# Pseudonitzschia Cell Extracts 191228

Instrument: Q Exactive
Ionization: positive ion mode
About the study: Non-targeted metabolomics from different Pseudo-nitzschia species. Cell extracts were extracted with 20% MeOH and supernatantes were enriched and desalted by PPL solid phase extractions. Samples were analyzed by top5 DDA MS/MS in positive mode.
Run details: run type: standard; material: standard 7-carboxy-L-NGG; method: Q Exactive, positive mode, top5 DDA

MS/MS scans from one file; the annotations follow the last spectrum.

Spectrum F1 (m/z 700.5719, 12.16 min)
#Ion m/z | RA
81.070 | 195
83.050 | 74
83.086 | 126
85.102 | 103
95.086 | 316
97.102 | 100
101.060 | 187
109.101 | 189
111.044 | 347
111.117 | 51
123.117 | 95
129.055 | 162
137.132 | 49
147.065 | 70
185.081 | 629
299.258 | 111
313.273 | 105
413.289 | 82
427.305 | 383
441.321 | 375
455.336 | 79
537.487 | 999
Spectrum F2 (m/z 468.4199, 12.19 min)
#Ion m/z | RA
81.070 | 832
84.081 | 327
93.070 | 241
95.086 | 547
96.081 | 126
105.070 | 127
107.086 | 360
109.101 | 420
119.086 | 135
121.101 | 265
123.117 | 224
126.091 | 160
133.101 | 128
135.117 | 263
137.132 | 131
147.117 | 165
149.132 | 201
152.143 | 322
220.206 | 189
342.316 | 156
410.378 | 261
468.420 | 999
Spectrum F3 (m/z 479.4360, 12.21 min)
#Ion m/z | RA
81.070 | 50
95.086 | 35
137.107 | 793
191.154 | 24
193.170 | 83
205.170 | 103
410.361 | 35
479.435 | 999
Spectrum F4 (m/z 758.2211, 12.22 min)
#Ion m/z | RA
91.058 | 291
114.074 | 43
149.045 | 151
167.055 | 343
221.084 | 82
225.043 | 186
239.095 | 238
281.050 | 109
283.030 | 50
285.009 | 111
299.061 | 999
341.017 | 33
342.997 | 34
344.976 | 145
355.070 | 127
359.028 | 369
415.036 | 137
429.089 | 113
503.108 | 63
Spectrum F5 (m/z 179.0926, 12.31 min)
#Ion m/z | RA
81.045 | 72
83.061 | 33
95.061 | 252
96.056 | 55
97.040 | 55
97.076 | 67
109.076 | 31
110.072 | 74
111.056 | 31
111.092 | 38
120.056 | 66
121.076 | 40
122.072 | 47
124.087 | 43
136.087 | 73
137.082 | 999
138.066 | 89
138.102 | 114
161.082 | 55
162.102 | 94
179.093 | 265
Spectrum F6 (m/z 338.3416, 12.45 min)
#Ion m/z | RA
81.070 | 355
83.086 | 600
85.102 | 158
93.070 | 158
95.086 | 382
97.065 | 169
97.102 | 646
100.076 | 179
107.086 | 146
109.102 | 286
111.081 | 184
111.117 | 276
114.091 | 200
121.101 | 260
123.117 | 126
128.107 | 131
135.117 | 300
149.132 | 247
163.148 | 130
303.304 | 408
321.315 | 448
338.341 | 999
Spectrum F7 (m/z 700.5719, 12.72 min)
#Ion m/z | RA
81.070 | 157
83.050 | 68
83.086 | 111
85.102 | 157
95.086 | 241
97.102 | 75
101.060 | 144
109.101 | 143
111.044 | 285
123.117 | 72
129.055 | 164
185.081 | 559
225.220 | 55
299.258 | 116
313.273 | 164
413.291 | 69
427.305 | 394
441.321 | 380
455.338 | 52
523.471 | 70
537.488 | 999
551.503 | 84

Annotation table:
F1 (700.5719): Ion formula probably C40H78NO8+.
Fragment ions: 81.070: C6H9+; 83.050: C5H7O+; 83.086: C6H11+; 85.102: C6H13+; 95.086: C7H11+; 97.102: C7H13+; 101.060: C5H9O2+; 109.101: C8H13+; 111.044: C6H7O2+; 111.117: C8H15+; 123.117: C9H15+; 129.055: C6H9O3+; 137.132: C10H17+; 147.065: C6H11O4+; 185.081: C9H13O4+; 427.305: C24H43O6+; 537.487: C34H65O4+
F2 (468.4199): C32H54NO+; most likely C32H53NO as [M+H]+. No structure assigned. Likely class: Prenol lipids.
Fragment ions: 81.070: C6H9+; 84.081: C5H10N+; 93.070: C7H9+; 95.086: C7H11+; 96.081: C6H10N+; 105.070: C8H9+; 107.086: C8H11+; 109.101: C8H13+; 119.086: C9H11+; 121.101: C9H13+; 123.117: C9H15+; 126.091: C7H12NO+; 133.101: C10H13+; 135.117: C10H15+; 137.132: C10H17+; 147.117: C11H15+; 149.132: C11H17+; 152.143: C10H18N+; 220.206: C15H26N+; 342.316: C24H40N+; 468.420: C32H54NO+ (precursor)
F3 (479.4360): C33H55N2+ fits the precursor and fragments; [M+H]+ of C33H54N2. Structure not assigned.
Fragment ions: 81.070: C6H9+; 95.086: C7H11+; 137.107: C8H13N2+; 193.170: C12H21N2+; 205.170: C13H21N2+; 479.435: C33H55N2+ (precursor)
F4 (758.2211): Unknown.
F5 (179.0926): The ion is C8H11N4O+.
Fragment ions: 81.045: C4H5N2+ loss of C4H6N2O; 95.061: C5H7N2+ loss of C3H4N2O; 96.056: C4H6N3+ loss of C4H5NO; 97.040: C4H5N2O+ loss of C4H6N2; 97.076: C5H9N2+ loss of C3H2N2O; 110.072: C5H8N3+ loss of C3H3NO; 120.056: C6H6N3+ loss of C2H5NO; 121.076: C7H9N2+ loss of CH2N2O; 122.072: C6H8N3+ loss of C2H3NO; 124.087: C6H10N3+ loss of C2HNO; 136.087: C7H10N3+ loss of HNCO; 137.082: C6H9N4+ loss of C2H2O; 138.066: C6H8N3O+ loss of C2H3N; 161.082: C8H9N4+ loss of H2O; 179.093: C8H11N4O+ (precursor)
F6 (338.3416): C22H44NO+; most likely C22H43NO as [M+H]+. No structure assigned. Likely class: Fatty Acyls.
Fragment ions: 81.070: C6H9+; 83.086: C6H11+; 85.102: C6H13+; 93.070: C7H9+; 95.086: C7H11+; 97.065: C6H9O+; 97.102: C7H13+; 100.076: C5H10NO+; 107.086: C8H11+; 109.102: C8H13+; 111.081: C7H11O+; 111.117: C8H15+; 114.091: C6H12NO+; 121.101: C9H13+; 123.117: C9H15+; 128.107: C7H14NO+; 135.117: C10H15+; 149.132: C11H17+; 163.148: C12H19+; 338.341: C22H44NO+ (precursor)
F7 (700.5719): Ion formula probably C40H78NO8+.
Fragment ions: 81.070: C6H9+; 83.050: C5H7O+; 83.086: C6H11+; 85.102: C6H13+; 95.086: C7H11+; 97.102: C7H13+; 101.060: C5H9O2+; 109.101: C8H13+; 111.044: C6H7O2+; 123.117: C9H15+; 129.055: C6H9O3+; 185.081: C9H13O4+; 299.258: C18H35O3+; 413.291: C23H41O6+; 441.321: C25H45O6+; 455.338: C26H47O6+; 537.488: C34H65O4+; 551.503: C35H67O4+
